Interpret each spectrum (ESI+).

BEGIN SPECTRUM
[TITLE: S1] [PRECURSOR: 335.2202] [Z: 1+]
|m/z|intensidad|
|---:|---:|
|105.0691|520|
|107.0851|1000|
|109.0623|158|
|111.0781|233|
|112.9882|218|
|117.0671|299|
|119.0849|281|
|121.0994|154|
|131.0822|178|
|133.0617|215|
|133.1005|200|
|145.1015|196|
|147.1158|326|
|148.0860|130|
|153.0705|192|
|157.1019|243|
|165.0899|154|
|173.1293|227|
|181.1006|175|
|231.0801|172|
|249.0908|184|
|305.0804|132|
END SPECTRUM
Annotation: Ion C20H31O4+, likely [M+H]+ of C20H30O4; structure open. RT = 520 s.
Peak formulas, by exact mass: m/z 181.1006 C14H13+; m/z 165.0899 C10H13O2+; m/z 157.1019 C12H13+; m/z 153.0705 C12H9+; m/z 147.1158 C11H15+; m/z 145.1015 C11H13+; m/z 119.0849 C9H11+; m/z 107.0851 C8H11+; m/z 105.0691 C8H9+
Structure candidates for C20H30O4 [M+H]+, most likely first: C=CC1(C)CC(O)C2(CCC3C(C)(C(=O)O)CCCC3(C)C2=O)C1: 0.40; not listed: 0.60

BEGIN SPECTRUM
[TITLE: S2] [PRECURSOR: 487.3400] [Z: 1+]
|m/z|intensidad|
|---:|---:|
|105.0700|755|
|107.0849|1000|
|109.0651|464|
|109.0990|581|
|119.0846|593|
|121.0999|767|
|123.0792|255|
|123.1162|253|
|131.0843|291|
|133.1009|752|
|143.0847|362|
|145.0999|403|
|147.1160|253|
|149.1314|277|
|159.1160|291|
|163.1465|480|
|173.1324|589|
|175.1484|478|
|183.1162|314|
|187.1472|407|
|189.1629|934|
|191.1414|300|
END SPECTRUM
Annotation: Ion formula C30H47O5+; adduct and structure open. RT = 542 s.
Peak formulas, by exact mass: m/z 191.1414 C13H19O+; m/z 189.1629 C14H21+; m/z 187.1472 C14H19+; m/z 183.1162 C14H15+; m/z 175.1484 C13H19+; m/z 173.1324 C13H17+; m/z 163.1465 C12H19+; m/z 159.1160 C12H15+; m/z 149.1314 C11H17+; m/z 147.1160 C11H15+; m/z 145.0999 C11H13+; m/z 143.0847 C11H11+; m/z 131.0843 C10H11+; m/z 123.1162 C9H15+; m/z 123.0792 C8H11O+; m/z 119.0846 C9H11+; m/z 109.0651 C7H9O+; m/z 107.0849 C8H11+; m/z 105.0700 C8H9+

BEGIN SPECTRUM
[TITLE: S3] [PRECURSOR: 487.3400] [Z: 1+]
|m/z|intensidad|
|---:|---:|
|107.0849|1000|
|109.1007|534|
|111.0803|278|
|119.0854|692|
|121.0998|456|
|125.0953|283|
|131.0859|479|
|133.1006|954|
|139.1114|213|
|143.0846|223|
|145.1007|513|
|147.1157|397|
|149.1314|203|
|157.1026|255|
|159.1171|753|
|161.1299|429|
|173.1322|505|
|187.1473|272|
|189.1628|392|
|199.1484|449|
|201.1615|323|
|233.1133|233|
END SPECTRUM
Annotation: Ion C30H47O5+, likely [M+H]+ of C30H46O5; structure open. RT = 543 s.
Peak formulas, by exact mass: m/z 201.1615 C15H21+; m/z 199.1484 C15H19+; m/z 189.1628 C14H21+; m/z 187.1473 C14H19+; m/z 173.1322 C13H17+; m/z 159.1171 C12H15+; m/z 149.1314 C11H17+; m/z 147.1157 C11H15+; m/z 145.1007 C11H13+; m/z 143.0846 C11H11+; m/z 139.1114 C9H15O+; m/z 131.0859 C10H11+; m/z 125.0953 C8H13O+; m/z 119.0854 C9H11+; m/z 111.0803 C7H11O+; m/z 109.1007 C8H13+; m/z 107.0849 C8H11+

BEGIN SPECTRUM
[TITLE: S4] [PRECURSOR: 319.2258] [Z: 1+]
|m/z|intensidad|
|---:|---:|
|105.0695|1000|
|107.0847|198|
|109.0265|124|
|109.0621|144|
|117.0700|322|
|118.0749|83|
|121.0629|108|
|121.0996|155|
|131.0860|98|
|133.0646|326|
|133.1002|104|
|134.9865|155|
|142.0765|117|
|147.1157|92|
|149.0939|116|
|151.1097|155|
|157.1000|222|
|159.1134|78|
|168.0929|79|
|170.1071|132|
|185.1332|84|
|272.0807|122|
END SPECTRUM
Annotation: Ion formula C20H31O3+; adduct and structure open. RT = 559 s.
Peak formulas, by exact mass: m/z 185.1332 C14H17+; m/z 157.1000 C12H13+; m/z 147.1157 C11H15+; m/z 133.0646 C9H9O+; m/z 131.0860 C10H11+; m/z 117.0700 C9H9+; m/z 107.0847 C8H11+; m/z 105.0695 C8H9+

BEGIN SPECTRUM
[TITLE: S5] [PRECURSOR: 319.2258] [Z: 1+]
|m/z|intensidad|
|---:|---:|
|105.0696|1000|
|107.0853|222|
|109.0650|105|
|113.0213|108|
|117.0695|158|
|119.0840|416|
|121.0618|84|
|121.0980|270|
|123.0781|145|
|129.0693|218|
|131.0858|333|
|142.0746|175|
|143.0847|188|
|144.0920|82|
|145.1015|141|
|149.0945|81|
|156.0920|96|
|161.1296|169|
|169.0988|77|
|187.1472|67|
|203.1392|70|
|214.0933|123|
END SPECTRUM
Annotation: Ion formula C20H31O3+; adduct and structure open. RT = 562 s.
Peak formulas, by exact mass: m/z 187.1472 C14H19+; m/z 149.0945 C10H13O+; m/z 145.1015 C11H13+; m/z 143.0847 C11H11+; m/z 131.0858 C10H11+; m/z 129.0693 C10H9+; m/z 119.0840 C9H11+; m/z 117.0695 C9H9+; m/z 109.0650 C7H9O+; m/z 107.0853 C8H11+; m/z 105.0696 C8H9+

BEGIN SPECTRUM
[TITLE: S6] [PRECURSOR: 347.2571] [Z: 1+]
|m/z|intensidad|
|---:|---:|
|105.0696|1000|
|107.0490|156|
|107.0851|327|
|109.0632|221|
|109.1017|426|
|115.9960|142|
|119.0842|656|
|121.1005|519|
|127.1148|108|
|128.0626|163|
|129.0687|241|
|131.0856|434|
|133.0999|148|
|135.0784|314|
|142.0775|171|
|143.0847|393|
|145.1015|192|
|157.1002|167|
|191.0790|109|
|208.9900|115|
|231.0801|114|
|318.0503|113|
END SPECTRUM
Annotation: Ion formula C22H35O3+; adduct and structure open. RT = 568 s.
Peak formulas, by exact mass: m/z 157.1002 C12H13+; m/z 145.1015 C11H13+; m/z 143.0847 C11H11+; m/z 131.0856 C10H11+; m/z 129.0687 C10H9+; m/z 119.0842 C9H11+; m/z 109.1017 C8H13+; m/z 109.0632 C7H9O+; m/z 107.0851 C8H11+; m/z 107.0490 C7H7O+; m/z 105.0696 C8H9+

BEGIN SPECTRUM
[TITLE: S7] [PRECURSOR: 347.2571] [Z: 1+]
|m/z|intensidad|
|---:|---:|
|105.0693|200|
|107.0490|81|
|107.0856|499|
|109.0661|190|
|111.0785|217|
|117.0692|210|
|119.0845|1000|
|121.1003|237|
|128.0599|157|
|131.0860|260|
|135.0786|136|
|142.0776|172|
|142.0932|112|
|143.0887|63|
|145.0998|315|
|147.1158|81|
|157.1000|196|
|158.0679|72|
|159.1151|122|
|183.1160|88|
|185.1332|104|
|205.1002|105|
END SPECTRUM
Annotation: Ion formula C22H35O3+; adduct and structure open. RT = 569 s.
Peak formulas, by exact mass: m/z 185.1332 C14H17+; m/z 183.1160 C14H15+; m/z 159.1151 C12H15+; m/z 157.1000 C12H13+; m/z 147.1158 C11H15+; m/z 145.0998 C11H13+; m/z 135.0786 C9H11O+; m/z 131.0860 C10H11+; m/z 119.0845 C9H11+; m/z 117.0692 C9H9+; m/z 107.0856 C8H11+; m/z 107.0490 C7H7O+; m/z 105.0693 C8H9+

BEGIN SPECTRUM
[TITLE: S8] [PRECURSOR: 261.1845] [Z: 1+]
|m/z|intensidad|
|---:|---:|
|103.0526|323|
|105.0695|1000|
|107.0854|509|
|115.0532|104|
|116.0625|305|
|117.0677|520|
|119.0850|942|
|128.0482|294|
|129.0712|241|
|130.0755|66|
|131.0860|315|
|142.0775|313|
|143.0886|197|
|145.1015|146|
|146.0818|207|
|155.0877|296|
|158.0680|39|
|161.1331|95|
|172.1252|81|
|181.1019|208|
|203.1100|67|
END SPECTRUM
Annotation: Ion formula C17H25O2+; adduct and structure open. RT = 581 s.
Peak formulas, by exact mass: m/z 181.1019 C14H13+; m/z 161.1331 C12H17+; m/z 145.1015 C11H13+; m/z 131.0860 C10H11+; m/z 119.0850 C9H11+; m/z 115.0532 C9H7+; m/z 107.0854 C8H11+; m/z 105.0695 C8H9+; m/z 103.0526 C8H7+

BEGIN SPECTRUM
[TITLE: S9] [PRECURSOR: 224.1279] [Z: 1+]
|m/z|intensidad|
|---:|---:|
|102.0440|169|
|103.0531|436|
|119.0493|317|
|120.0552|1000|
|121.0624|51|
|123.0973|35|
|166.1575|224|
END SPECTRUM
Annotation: Ion formula C12H18NO3+; adduct and structure open. RT = 583 s.
Peak formulas, by exact mass: m/z 119.0493 C8H7O+; m/z 103.0531 C8H7+

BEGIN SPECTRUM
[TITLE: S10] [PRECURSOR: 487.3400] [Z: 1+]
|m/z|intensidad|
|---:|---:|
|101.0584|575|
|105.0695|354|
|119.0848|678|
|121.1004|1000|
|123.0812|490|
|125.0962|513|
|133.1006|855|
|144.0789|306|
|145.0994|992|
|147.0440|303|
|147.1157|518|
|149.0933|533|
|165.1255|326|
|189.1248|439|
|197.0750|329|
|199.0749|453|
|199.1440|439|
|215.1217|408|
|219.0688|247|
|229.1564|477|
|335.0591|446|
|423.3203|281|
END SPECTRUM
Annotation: Ion formula C30H47O5+; adduct and structure open. RT = 622 s.
Peak formulas, by exact mass: m/z 229.1564 C16H21O+; m/z 199.0749 C13H11O2+; m/z 165.1255 C11H17O+; m/z 147.1157 C11H15+; m/z 147.0440 C9H7O2+; m/z 145.0994 C11H13+; m/z 125.0962 C8H13O+; m/z 123.0812 C8H11O+; m/z 119.0848 C9H11+; m/z 105.0695 C8H9+; m/z 101.0584 C5H9O2+

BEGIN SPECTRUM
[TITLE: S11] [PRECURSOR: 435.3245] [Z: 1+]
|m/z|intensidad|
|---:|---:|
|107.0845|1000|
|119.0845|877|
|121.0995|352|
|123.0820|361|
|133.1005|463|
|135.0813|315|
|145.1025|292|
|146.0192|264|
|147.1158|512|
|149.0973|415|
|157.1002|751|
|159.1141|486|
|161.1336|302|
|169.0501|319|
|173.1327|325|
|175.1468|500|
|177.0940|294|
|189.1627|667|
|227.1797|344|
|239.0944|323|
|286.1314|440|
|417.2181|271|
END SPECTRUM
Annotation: Ion formula C30H43O2+; adduct and structure open. RT = 623 s.
Peak formulas, by exact mass: m/z 227.1797 C17H23+; m/z 189.1627 C14H21+; m/z 175.1468 C13H19+; m/z 173.1327 C13H17+; m/z 157.1002 C12H13+; m/z 147.1158 C11H15+; m/z 135.0813 C9H11O+; m/z 119.0845 C9H11+; m/z 107.0845 C8H11+

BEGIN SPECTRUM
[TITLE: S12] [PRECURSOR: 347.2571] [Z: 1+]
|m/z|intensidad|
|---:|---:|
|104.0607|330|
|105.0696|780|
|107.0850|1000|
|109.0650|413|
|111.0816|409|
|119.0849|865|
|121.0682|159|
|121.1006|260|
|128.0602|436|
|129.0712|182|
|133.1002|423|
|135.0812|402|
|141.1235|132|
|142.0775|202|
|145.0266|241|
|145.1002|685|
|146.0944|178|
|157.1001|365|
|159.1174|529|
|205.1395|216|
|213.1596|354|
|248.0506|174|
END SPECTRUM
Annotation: Ion formula C22H35O3+; adduct and structure open. RT = 626 s.
Peak formulas, by exact mass: m/z 159.1174 C12H15+; m/z 157.1001 C12H13+; m/z 145.1002 C11H13+; m/z 145.0266 C9H5O2+; m/z 135.0812 C9H11O+; m/z 119.0849 C9H11+; m/z 109.0650 C7H9O+; m/z 107.0850 C8H11+; m/z 105.0696 C8H9+

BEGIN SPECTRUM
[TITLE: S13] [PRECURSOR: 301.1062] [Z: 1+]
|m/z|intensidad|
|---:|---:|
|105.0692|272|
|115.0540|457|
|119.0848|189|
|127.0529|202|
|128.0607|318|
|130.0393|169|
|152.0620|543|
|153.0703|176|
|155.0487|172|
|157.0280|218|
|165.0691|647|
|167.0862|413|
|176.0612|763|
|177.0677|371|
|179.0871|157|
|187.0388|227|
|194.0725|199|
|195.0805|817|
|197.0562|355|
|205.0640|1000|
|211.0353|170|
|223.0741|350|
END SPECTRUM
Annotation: Ion C17H17O5+, likely [M+H]+ of C17H16O5; structure open. RT = 628 s.
Peak formulas, by exact mass: m/z 223.0741 C15H11O2+; m/z 205.0640 C15H9O+; m/z 195.0805 C14H11O+; m/z 187.0388 C11H7O3+; m/z 177.0677 C14H9+; m/z 167.0862 C13H11+; m/z 165.0691 C13H9+; m/z 155.0487 C11H7O+; m/z 153.0703 C12H9+; m/z 127.0529 C10H7+; m/z 119.0848 C9H11+; m/z 115.0540 C9H7+; m/z 105.0692 C8H9+
Structure candidates for C17H16O5 [M+H]+, most likely first: COC(=O)C12OC1(CC=C(C)C)C(=O)c1ccccc1C2=O: 0.15; CC(=O)OC1CC2=C(OC1(C)C)c1ccccc1C(=O)C2=O: 0.06; COC(=O)C1=C2C=CC(C)(C)OC2(O)c2ccccc2C1=O: 0.03; not listed: 0.76

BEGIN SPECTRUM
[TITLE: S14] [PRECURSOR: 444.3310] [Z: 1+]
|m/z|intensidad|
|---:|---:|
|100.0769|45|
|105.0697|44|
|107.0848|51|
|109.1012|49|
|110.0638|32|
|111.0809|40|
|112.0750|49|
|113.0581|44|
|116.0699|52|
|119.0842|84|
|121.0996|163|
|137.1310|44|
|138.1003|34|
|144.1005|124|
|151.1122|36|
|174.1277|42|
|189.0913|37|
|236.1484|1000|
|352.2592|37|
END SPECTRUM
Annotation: Level 3: LDGTS 14:1 | C24H45NO6 | [M+H]+. RT = 629 s.
Peak formulas, by exact mass: m/z 236.1484 C10H22NO5+; m/z 174.1277 C12H16N+; m/z 144.1005 C7H14NO2+; m/z 137.1310 C10H17+; m/z 119.0842 C9H11+; m/z 116.0699 C5H10NO2+; m/z 113.0581 C6H9O2+; m/z 112.0750 C6H10NO+; m/z 111.0809 C7H11O+; m/z 109.1012 C8H13+; m/z 107.0848 C8H11+; m/z 105.0697 C8H9+

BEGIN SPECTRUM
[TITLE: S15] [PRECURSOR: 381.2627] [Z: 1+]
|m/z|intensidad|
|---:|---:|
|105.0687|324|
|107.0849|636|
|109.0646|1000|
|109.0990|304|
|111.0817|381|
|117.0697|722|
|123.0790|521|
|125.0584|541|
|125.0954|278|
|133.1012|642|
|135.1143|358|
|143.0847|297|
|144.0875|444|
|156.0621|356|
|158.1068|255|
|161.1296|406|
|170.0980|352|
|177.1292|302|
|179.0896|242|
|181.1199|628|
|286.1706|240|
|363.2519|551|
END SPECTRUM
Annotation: Ion formula C22H37O5+; adduct and structure open. RT = 632 s.
Peak formulas, by exact mass: m/z 363.2519 C22H35O4+; m/z 179.0896 C7H15O5+; m/z 143.0847 C11H11+; m/z 125.0954 C8H13O+; m/z 125.0584 C7H9O2+; m/z 123.0790 C8H11O+; m/z 117.0697 C9H9+; m/z 109.0646 C7H9O+; m/z 107.0849 C8H11+; m/z 105.0687 C8H9+
Structure candidates, most likely first: CCCC1OC(=O)C(C)C(=O)C(C)C(O)C(C)CC(C)C(=O)C(C)C(O)C1C as [M+H-H2O]+: 0.06; CCC1OC(=O)C(C)C(O)C(C)C(C)C(C)(O)CC(C)C(=O)C(C)C(O)C1(C)O as [M+H-2H2O]+: 0.04; not listed: 0.90

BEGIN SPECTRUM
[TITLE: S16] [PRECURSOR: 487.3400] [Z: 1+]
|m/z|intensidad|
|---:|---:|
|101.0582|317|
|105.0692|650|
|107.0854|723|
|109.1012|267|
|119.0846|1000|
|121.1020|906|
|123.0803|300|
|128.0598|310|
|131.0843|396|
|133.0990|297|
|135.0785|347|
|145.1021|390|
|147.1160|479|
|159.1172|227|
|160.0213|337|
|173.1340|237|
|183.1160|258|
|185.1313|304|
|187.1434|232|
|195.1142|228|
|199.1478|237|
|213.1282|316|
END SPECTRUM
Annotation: Ion formula C30H47O5+; adduct and structure open. RT = 632 s.
Peak formulas, by exact mass: m/z 213.1282 C15H17O+; m/z 199.1478 C15H19+; m/z 185.1313 C14H17+; m/z 183.1160 C14H15+; m/z 159.1172 C12H15+; m/z 147.1160 C11H15+; m/z 145.1021 C11H13+; m/z 135.0785 C9H11O+; m/z 131.0843 C10H11+; m/z 123.0803 C8H11O+; m/z 119.0846 C9H11+; m/z 109.1012 C8H13+; m/z 107.0854 C8H11+; m/z 105.0692 C8H9+; m/z 101.0582 C5H9O2+
Structure candidates for C30H46O5 [M+H]+, most likely first: 11-Anhydro-16-oxoalisol A, CC(CC(O)C(O)C(C)(C)O)C1=C2C=CC3C4(C)CCC(=O)C(C)(C)C4CCC3(C)C2(C)CC1=O: 0.06; Alisol C, CC(CC(O)C1OC1(C)C)C1=C2CC(O)C3C4(C)CCC(=O)C(C)(C)C4CCC3(C)C2(C)CC1=O: 0.06; not listed: 0.88

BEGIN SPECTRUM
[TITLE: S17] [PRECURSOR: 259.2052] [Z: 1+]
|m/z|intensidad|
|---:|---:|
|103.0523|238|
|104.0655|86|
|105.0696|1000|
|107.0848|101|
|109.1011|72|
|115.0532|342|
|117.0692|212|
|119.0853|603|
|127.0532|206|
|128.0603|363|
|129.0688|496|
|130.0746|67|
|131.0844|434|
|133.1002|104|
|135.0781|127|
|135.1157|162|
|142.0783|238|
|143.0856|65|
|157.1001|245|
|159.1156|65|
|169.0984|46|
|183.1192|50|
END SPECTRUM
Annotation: Ion formula C18H27O+; adduct and structure open. RT = 634 s.
Peak formulas, by exact mass: m/z 159.1156 C12H15+; m/z 157.1001 C12H13+; m/z 143.0856 C11H11+; m/z 135.1157 C10H15+; m/z 131.0844 C10H11+; m/z 129.0688 C10H9+; m/z 127.0532 C10H7+; m/z 119.0853 C9H11+; m/z 117.0692 C9H9+; m/z 115.0532 C9H7+; m/z 109.1011 C8H13+; m/z 107.0848 C8H11+; m/z 105.0696 C8H9+

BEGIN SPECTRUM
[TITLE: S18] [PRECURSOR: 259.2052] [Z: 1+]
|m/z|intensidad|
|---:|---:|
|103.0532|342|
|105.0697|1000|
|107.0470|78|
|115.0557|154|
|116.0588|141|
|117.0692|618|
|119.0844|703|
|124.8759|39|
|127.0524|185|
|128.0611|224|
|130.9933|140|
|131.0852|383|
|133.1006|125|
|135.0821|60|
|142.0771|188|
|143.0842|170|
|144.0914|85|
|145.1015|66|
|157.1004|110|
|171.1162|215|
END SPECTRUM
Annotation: Ion formula C18H27O+; adduct and structure open. RT = 635 s.
Peak formulas, by exact mass: m/z 171.1162 C13H15+; m/z 157.1004 C12H13+; m/z 145.1015 C11H13+; m/z 143.0842 C11H11+; m/z 131.0852 C10H11+; m/z 127.0524 C10H7+; m/z 119.0844 C9H11+; m/z 117.0692 C9H9+; m/z 105.0697 C8H9+; m/z 103.0532 C8H7+

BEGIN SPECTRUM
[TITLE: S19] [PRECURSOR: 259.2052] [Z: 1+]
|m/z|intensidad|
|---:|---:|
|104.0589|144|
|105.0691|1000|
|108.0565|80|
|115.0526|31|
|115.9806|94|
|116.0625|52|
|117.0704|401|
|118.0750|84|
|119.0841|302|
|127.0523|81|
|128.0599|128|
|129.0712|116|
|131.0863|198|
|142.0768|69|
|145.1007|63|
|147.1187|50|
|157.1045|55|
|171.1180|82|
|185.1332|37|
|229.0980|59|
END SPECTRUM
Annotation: Ion formula C18H27O+; adduct and structure open. RT = 637 s.
Peak formulas, by exact mass: m/z 145.1007 C11H13+; m/z 131.0863 C10H11+; m/z 119.0841 C9H11+; m/z 117.0704 C9H9+; m/z 105.0691 C8H9+

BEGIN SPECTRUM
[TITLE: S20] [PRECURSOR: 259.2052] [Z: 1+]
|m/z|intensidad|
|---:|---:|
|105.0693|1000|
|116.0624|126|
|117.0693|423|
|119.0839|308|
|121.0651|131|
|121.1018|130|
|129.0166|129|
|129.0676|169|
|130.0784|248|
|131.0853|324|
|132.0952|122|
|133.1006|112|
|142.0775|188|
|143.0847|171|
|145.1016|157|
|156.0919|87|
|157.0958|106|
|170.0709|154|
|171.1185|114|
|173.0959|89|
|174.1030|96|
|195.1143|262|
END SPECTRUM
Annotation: Ion formula C18H27O+; adduct and structure open. RT = 638 s.
Peak formulas, by exact mass: m/z 173.0959 C12H13O+; m/z 145.1016 C11H13+; m/z 143.0847 C11H11+; m/z 131.0853 C10H11+; m/z 121.0651 C8H9O+; m/z 119.0839 C9H11+; m/z 117.0693 C9H9+; m/z 105.0693 C8H9+

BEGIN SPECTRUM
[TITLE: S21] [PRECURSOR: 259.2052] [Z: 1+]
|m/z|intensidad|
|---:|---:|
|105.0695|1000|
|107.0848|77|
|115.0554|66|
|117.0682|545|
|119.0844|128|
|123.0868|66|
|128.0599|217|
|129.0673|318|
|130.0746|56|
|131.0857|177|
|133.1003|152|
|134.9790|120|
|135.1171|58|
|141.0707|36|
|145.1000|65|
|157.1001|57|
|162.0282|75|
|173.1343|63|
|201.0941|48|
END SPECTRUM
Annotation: Ion formula C18H27O+; adduct and structure open. RT = 639 s.
Peak formulas, by exact mass: m/z 157.1001 C12H13+; m/z 145.1000 C11H13+; m/z 135.1171 C10H15+; m/z 131.0857 C10H11+; m/z 119.0844 C9H11+; m/z 117.0682 C9H9+; m/z 107.0848 C8H11+; m/z 105.0695 C8H9+

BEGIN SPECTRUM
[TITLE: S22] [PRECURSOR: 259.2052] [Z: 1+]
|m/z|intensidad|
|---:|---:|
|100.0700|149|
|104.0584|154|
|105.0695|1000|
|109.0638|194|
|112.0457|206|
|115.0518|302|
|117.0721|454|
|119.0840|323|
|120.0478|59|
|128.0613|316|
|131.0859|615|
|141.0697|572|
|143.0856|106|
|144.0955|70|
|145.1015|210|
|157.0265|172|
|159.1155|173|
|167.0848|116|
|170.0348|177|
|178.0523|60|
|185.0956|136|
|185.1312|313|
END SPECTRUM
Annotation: Ion formula C18H27O+; adduct and structure open. RT = 641 s.
Peak formulas, by exact mass: m/z 185.1312 C14H17+; m/z 159.1155 C12H15+; m/z 145.1015 C11H13+; m/z 143.0856 C11H11+; m/z 141.0697 C11H9+; m/z 131.0859 C10H11+; m/z 119.0840 C9H11+; m/z 109.0638 C7H9O+; m/z 105.0695 C8H9+
Structure candidates for C18H28O2 [M+H-H2O]+, most likely first: 19 norandrosterone, CC12CCC3C4CCC(O)CC4CCC3C1CCC2=O: 0.24; not listed: 0.76

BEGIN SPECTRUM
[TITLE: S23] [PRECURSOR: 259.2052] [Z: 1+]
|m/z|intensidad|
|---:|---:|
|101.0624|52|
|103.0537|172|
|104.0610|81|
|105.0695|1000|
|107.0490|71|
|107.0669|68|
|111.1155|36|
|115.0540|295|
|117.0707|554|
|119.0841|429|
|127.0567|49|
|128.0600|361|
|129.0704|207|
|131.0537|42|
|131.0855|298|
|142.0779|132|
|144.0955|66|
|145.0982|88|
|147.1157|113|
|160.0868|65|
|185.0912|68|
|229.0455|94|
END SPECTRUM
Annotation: Ion formula C18H27O+; adduct and structure open. Class: Prenol lipids. RT = 642 s.
Peak formulas, by exact mass: m/z 147.1157 C11H15+; m/z 131.0855 C10H11+; m/z 129.0704 C10H9+; m/z 119.0841 C9H11+; m/z 117.0707 C9H9+; m/z 115.0540 C9H7+; m/z 107.0490 C7H7O+; m/z 105.0695 C8H9+; m/z 103.0537 C8H7+

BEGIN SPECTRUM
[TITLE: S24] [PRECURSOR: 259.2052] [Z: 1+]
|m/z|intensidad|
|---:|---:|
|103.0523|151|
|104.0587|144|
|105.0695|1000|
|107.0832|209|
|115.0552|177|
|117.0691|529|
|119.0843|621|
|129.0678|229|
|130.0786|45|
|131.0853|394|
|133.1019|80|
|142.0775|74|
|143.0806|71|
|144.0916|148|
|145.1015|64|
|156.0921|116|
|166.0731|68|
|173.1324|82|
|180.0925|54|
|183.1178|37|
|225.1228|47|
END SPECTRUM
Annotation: Ion formula C18H27O+; adduct and structure open. RT = 643 s.
Peak formulas, by exact mass: m/z 173.1324 C13H17+; m/z 145.1015 C11H13+; m/z 131.0853 C10H11+; m/z 119.0843 C9H11+; m/z 117.0691 C9H9+; m/z 115.0552 C9H7+; m/z 105.0695 C8H9+

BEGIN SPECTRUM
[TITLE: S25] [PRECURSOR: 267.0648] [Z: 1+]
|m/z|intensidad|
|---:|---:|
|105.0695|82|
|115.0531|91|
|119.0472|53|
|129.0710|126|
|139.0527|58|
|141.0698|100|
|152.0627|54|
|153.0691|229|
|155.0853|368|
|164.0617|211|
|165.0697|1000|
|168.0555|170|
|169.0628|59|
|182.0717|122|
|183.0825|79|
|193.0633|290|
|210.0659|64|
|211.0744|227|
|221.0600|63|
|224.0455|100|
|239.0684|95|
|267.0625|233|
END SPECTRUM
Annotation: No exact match. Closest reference: 2,2',5'-Trihydroxychalcone, O=C(C=Cc1ccccc1O)c1cc(O)ccc1O ([M+H-H2O]+ 239.0703), shifted by +27.9949 (+CO). Ion formula C16H11O4+. Treat the relationship as a lead only. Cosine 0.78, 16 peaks. RT = 658 s.
Peak formulas, by exact mass: m/z 267.0625 precursor; m/z 239.0684 C15H11O3+; m/z 221.0600 C15H9O2+; m/z 211.0744 C14H11O2+; m/z 193.0633 C14H9O+; m/z 169.0628 C12H9O+; m/z 165.0697 C13H9+; m/z 153.0691 C12H9+; m/z 115.0531 C9H7+

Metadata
Source: Oldenlandia diffusa
Acquired on: 6545 Q-TOF LC/MS
Preparation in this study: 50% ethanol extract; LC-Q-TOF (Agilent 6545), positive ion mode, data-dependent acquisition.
Material: herbal medicine (traditional Chinese medicine) extract
Extract: 50% ethanol
Title: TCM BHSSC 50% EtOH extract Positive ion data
